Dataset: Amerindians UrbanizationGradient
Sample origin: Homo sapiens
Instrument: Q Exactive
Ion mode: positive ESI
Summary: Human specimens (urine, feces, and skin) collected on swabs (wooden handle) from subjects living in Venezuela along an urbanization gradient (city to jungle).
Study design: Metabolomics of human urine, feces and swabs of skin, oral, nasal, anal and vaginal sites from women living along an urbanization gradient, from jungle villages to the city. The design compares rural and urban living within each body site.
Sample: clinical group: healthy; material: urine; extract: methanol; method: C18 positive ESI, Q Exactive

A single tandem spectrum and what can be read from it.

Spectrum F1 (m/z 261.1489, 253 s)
55.0548:17[C4H7+] 81.0701:19[C6H9+] 93.0700:15[C7H9+] 95.0858:14[C7H11+] 105.0701:19[C8H9+] 115.0755:32[C6H11O2+] 119.0858:15[C9H11+] 131.0858:20[C10H11+] 143.0705:21[C7H11O3+] 145.0648:22[C10H9O+] 145.1015:20[C11H13+] 159.1171:38[C12H15+] 169.1014:14[C13H13+ loss of C3H8O3] 173.1324:15[C13H17+ loss of C3H4O3] 183.1167:19[C14H15+ loss of C2H6O3] 185.0965:21[C13H13O+ loss of C3H8O2] 187.1119:83[C13H15O+ loss of C3H6O2] 187.1482:19[C14H19+ loss of C2H2O3] 201.1277:56[C14H17O+ loss of C2H4O2] 201.1640:14 229.1226:100[C15H17O2+ loss of CH4O] 261.1490:32[precursor]
Annotation: Composition C16H21O3+; not identified further. (p = 1.00)
